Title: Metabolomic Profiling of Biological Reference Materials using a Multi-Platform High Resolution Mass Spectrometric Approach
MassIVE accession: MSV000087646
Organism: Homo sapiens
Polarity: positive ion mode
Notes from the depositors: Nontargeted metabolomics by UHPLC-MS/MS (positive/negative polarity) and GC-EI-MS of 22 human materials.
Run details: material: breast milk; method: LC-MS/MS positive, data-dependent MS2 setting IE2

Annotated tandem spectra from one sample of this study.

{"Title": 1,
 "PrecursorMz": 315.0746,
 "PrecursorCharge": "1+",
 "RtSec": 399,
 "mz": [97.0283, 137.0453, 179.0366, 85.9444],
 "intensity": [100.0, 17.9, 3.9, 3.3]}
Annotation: Composition C11H15N4O5S+; not identified further. Class: 5'-deoxyribonucleosides. Confidence 0.96.
Assigned peaks: 137.0453 C5H5N4O+ (loss of C6H10O4S) | 97.0283 C5H5O2+

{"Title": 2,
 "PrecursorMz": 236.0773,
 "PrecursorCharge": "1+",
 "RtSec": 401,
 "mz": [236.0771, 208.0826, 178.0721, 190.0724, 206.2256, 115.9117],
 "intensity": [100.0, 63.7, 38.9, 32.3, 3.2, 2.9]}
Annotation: Composition C9H10N5O3+; not identified further. Confidence 0.98.
Assigned peaks: 236.0771 C9H10N5O3+ precursor | 208.0826 C8H10N5O2+ (loss of CO) | 190.0724 C8H8N5O+ (loss of CH2O2) | 178.0721 C7H8N5O+ (loss of C2H2O2)

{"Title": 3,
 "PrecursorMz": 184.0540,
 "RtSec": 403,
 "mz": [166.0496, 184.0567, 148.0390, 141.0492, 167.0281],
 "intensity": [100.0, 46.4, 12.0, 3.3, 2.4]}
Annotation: Not annotated.

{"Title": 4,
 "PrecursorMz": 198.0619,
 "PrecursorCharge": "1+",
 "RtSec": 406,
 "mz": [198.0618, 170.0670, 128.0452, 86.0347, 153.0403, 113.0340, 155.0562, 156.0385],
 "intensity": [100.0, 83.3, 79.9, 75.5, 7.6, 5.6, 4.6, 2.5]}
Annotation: Likely formula C6H7N5O3 ([M+H]+, ion C6H8N5O3+). Confidence 0.95.
Assigned peaks: 198.0618 C6H8N5O3+ precursor | 170.0670 C5H8N5O2+ (loss of CO) | 155.0562 C5H7N4O2+ (loss of HNCO) | 153.0403 C5H5N4O2+ (loss of CH3NO) | 128.0452 C4H6N3O2+ (loss of C2H2N2O) | 113.0340 C4H5N2O2+ (loss of C2H3N3O)

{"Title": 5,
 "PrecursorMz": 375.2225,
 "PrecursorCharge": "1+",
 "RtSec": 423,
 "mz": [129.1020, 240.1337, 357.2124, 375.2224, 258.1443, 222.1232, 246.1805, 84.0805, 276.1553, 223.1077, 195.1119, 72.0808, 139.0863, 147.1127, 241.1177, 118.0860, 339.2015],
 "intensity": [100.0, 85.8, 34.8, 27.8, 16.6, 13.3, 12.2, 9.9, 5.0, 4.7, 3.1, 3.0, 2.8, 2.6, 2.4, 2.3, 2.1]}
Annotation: Likely formula C16H30N4O6 ([M+H]+, ion C16H31N4O6+). Class: Polypeptides. Confidence 1.00.
Possible structures for C16H30N4O6 [M+H]+ (probability): Glu-Lys-Val, CC(C)C(NC(=O)C(CCCCN)NC(=O)C(N)CCC(=O)O)C(=O)O 47% | not listed 53%
Assigned peaks: 375.2224 C16H31N4O6+ precursor | 357.2124 C16H29N4O5+ (loss of H2O) | 276.1553 C11H22N3O5+ (loss of C5H9NO) | 258.1443 C11H20N3O4+ (loss of C5H11NO2) | 246.1805 C11H24N3O3+ (loss of C5H7NO3) | 240.1337 C11H18N3O3+ (loss of C5H13NO3) | 129.1020 C6H13N2O+ | 84.0805 C5H10N+
